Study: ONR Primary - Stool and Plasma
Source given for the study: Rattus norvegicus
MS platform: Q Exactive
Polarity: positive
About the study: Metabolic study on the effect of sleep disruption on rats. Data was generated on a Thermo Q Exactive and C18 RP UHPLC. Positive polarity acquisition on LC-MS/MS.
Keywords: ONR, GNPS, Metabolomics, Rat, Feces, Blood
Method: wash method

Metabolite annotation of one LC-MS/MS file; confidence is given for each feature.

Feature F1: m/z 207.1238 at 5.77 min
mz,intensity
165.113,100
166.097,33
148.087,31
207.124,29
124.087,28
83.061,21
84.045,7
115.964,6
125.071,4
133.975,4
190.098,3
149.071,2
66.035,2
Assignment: Ion formula C10H15N4O+; adduct and structure open.
Peak assignments: 207.124 C10H15N4O+ precursor | 166.097 C8H12N3O+ | 165.113 C8H13N4+ | 148.087 C8H10N3+ | 125.071 C6H9N2O+ | 124.087 C6H10N3+ | 84.045 C4H6NO+ | 83.061 C4H7N2+

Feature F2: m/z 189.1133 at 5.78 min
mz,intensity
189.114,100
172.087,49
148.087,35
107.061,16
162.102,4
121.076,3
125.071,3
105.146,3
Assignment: Ion formula C10H13N4+; adduct and structure open.
Peak assignments: 189.114 C10H13N4+ precursor | 172.087 C10H10N3+ | 148.087 C8H10N3+ | 121.076 C7H9N2+ | 107.061 C6H7N2+

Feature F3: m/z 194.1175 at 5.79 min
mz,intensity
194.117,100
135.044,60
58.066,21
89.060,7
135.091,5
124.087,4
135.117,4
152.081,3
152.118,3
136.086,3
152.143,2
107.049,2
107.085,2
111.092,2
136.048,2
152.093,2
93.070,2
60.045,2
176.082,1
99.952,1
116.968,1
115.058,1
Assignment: Ion formula C11H16NO2+; adduct and structure open.
Possible structures for C11H16NO2 [M]+ (probability): (4-carboxyphenyl)methyl-trimethylazanium, C[N+](C)(C)Cc1ccc(C(=O)O)cc1 (0.28) | other (0.72)
Peak assignments: 194.117 C11H16NO2+ precursor | 135.117 C10H15+ | 135.044 C8H7O2+ | 58.066 C3H8N+

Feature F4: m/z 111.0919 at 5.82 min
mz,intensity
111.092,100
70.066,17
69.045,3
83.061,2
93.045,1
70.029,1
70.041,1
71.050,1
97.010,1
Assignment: Ion formula C6H11N2+; adduct and structure open.
Peak assignments: 111.092 C6H11N2+ precursor | 83.061 C4H7N2+ | 70.066 C4H8N+ | 69.045 C3H5N2+

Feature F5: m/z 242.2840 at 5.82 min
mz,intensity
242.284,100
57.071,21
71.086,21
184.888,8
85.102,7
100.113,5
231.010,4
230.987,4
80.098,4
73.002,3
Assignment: Ion formula C16H36N+; adduct and structure open.
Peak assignments: 242.284 C16H36N+ precursor | 100.113 C6H14N+ | 85.102 C6H13+ | 71.086 C5H11+ | 57.071 C4H9+

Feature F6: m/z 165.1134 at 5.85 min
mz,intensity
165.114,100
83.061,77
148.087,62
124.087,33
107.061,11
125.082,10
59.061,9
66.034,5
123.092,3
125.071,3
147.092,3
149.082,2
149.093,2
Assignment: Ion formula C8H13N4+; adduct and structure open.
Peak assignments: 165.114 C8H13N4+ precursor | 148.087 C8H10N3+ | 125.082 C5H9N4+ | 124.087 C6H10N3+ | 123.092 C7H11N2+ | 107.061 C6H7N2+ | 83.061 C4H7N2+ | 66.034 C4H4N+ | 59.061 C2H7N2+

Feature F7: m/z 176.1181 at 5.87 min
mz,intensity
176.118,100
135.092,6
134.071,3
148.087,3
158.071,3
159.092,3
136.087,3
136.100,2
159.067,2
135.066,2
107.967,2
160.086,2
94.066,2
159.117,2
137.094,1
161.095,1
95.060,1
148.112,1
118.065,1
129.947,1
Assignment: Ion formula C10H14N3+; adduct and structure open.
Peak assignments: 176.118 C10H14N3+ precursor | 161.095 C9H11N3+• | 160.086 C9H10N3+ | 159.092 C10H11N2+ | 148.087 C8H10N3+ | 136.100 C8H12N2+• | 136.087 C7H10N3+ | 135.092 C8H11N2+ | 134.071 C7H8N3+ | 118.065 C8H8N+ | 95.060 C5H7N2+ | 94.066 C6H8N+

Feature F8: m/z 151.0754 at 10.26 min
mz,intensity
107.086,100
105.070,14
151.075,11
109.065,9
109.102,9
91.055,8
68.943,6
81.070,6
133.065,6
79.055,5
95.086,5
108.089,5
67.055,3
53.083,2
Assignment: Likely formula C9H10O2 ([M+H]+, ion C9H11O2+).
Possible structures for C9H10O2 [M+H]+ (probability): 3,4-Dimethylbenzoic acid, Cc1ccc(C(=O)O)cc1C (0.12) | Hydrocinnamic acid, O=C(O)CCc1ccccc1 (0.09) | 3,5-dimethylbenzoic acid, Cc1cc(C)cc(C(=O)O)c1 (0.08) | 2,3-dimethylbenzoic acid, Cc1cccc(C(=O)O)c1C (0.07) | 2,4-dimethylbenzoic acid, Cc1ccc(C(=O)O)c(C)c1 (0.05) | other (0.59)
Peak assignments: 151.075 C9H11O2+ precursor | 133.065 C9H9O+ | 109.065 C7H9O+ | 107.086 C8H11+ | 105.070 C8H9+ | 95.086 C7H11+ | 91.055 C7H7+ | 81.070 C6H9+ | 79.055 C6H7+

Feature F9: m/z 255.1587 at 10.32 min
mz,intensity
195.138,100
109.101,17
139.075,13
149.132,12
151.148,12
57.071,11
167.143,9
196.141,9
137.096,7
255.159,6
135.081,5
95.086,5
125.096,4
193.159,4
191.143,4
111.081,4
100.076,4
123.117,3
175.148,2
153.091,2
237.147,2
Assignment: Ion formula C14H23O4+; adduct and structure open.
Peak assignments: 255.159 C14H23O4+ precursor | 195.138 C12H19O2+ | 193.159 C13H21O+ | 167.143 C11H19O+ | 151.148 C11H19+ | 149.132 C11H17+ | 139.075 C8H11O2+ | 137.096 C9H13O+ | 135.081 C9H11O+ | 125.096 C8H13O+ | 109.101 C8H13+ | 95.086 C7H11+ | 57.071 C4H9+

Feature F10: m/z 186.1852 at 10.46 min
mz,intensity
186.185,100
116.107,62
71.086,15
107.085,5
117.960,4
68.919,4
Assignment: Likely formula C11H23NO ([M+H]+, ion C11H24NO+).
Possible structures for C11H23NO [M+H]+ (probability): CCC(C)CNC(=O)C(C)C(C)C (in silico) (0.15) | 3-methyl-N-(2-methylbutyl)pentanamide, CCC(C)CNC(=O)CC(C)CC (0.06) | N-[(2S)-2-methylbutyl]hexanamide, CCCCCC(=O)NCC(C)CC (0.04) | other (0.75)
Peak assignments: 186.185 C11H24NO+ precursor | 116.107 C6H14NO+ | 71.086 C5H11+

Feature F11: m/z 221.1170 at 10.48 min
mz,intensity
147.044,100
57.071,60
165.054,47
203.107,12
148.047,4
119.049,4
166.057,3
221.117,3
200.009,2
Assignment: Ion formula C13H17O3+; adduct and structure open.
Peak assignments: 221.117 C13H17O3+ precursor | 203.107 C13H15O2+ | 165.054 C9H9O3+ | 147.044 C9H7O2+ | 57.071 C4H9+

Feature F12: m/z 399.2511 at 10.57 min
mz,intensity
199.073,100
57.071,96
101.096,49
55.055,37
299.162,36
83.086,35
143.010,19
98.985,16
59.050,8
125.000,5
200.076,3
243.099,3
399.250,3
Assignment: [M+H]+ of C18H39O7P: Tri(butoxyethyl)phosphate, CCCCOCCOP(=O)(OCCOCCCC)OCCOCCCC, or an isomer much like it.
Possible structures for C18H39O7P [M+H]+ (probability): Tri(butoxyethyl)phosphate, CCCCOCCOP(=O)(OCCOCCCC)OCCOCCCC (0.48) | other (0.52)
Peak assignments: 399.250 C18H40O7P+ precursor | 299.162 C12H28O6P+ | 199.073 C6H16O5P+ | 143.010 C2H8O5P+ | 125.000 C2H6O4P+ | 101.096 C6H13O+ | 98.985 H4O4P+ | 83.086 C6H11+ | 59.050 C3H7O+ | 57.071 C4H9+ | 55.055 C4H7+

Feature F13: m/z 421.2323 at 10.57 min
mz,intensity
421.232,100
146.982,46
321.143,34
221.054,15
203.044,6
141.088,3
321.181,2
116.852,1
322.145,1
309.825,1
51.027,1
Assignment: Likely formula C18H39O7P ([M+Na]+, ion C18H39NaO7P+).
Peak assignments: 421.232 C18H39NaO7P+ precursor | 321.181 C13H31NaO5P+ | 321.143 C12H27NaO6P+ | 221.054 C6H15NaO5P+ | 203.044 C6H13NaO4P+ | 146.982 C2H5NaO4P+ | 141.088 C6H14NaO2+

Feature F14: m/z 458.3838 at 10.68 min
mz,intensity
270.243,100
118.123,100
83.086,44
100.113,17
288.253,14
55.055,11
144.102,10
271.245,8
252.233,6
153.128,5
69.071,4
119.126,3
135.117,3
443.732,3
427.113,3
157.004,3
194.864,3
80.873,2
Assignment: Ion formula C26H52NO5+; adduct and structure open.
Peak assignments: 288.253 C16H34NO3+ | 270.243 C16H32NO2+ | 252.233 C16H30NO+ | 153.128 C10H17O+ | 144.102 C7H14NO2+ | 118.123 C6H16NO+ | 100.113 C6H14N+ | 83.086 C6H11+ | 69.071 C5H9+ | 55.055 C4H7+

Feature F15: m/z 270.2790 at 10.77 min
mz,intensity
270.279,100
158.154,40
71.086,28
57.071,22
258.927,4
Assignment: Likely formula C17H35NO ([M+H]+, ion C17H36NO+).
Possible structures for C17H35NO [M+H]+ (probability): N,N-bis(2-ethylhexyl)formamide, CCCCC(CC)CN(C=O)CC(CC)CCCC (0.16) | N,N-dioctylformamide, CCCCCCCCN(C=O)CCCCCCCC (0.06) | N-octylnonanamide, CCCCCCCCNC(=O)CCCCCCCC (0.04) | other (0.74)
Peak assignments: 270.279 C17H36NO+ precursor | 158.154 C9H20NO+ | 71.086 C5H11+ | 57.071 C4H9+

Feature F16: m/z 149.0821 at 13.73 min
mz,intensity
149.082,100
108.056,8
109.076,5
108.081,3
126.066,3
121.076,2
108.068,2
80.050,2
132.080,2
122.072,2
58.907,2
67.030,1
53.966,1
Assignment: Ion formula C7H9N4+; adduct and structure open.
Peak assignments: 149.082 C7H9N4+ precursor | 122.072 C6H8N3+ | 109.076 C6H9N2+ | 108.068 C6H8N2+• | 108.056 C5H6N3+ | 80.050 C5H6N+ | 67.030 C3H3N2+

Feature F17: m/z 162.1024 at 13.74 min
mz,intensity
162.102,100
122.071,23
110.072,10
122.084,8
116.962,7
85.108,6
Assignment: Likely formula C9H11N3 ([M+H]+, ion C9H12N3+).
Peak assignments: 162.102 C9H12N3+ precursor | 122.084 C7H10N2+• | 122.071 C6H8N3+ | 110.072 C5H8N3+

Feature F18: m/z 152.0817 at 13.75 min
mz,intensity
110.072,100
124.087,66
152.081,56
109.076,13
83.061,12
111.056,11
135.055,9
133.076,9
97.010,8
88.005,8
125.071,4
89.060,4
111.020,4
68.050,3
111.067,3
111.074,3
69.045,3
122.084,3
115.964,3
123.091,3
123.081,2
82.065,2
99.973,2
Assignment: Ion formula C7H10N3O+; adduct and structure open.
Peak assignments: 152.081 C7H10N3O+ precursor | 135.055 C7H7N2O+ | 125.071 C6H9N2O+ | 124.087 C6H10N3+ | 111.056 C5H7N2O+ | 110.072 C5H8N3+ | 109.076 C6H9N2+ | 83.061 C4H7N2+

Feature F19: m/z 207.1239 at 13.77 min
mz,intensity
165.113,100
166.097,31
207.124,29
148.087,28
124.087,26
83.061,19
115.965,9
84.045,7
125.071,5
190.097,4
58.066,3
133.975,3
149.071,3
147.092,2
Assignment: Ion formula C10H15N4O+; adduct and structure open.
Peak assignments: 207.124 C10H15N4O+ precursor | 166.097 C8H12N3O+ | 165.113 C8H13N4+ | 148.087 C8H10N3+ | 125.071 C6H9N2O+ | 124.087 C6H10N3+ | 84.045 C4H6NO+ | 83.061 C4H7N2+

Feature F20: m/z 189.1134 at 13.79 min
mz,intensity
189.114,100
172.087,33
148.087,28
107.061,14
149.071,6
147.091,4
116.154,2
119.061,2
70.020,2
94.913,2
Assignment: Ion formula C10H13N4+; adduct and structure open.
Peak assignments: 189.114 C10H13N4+ precursor | 172.087 C10H10N3+ | 148.087 C8H10N3+ | 147.091 C9H11N2+ | 119.061 C7H7N2+ | 107.061 C6H7N2+
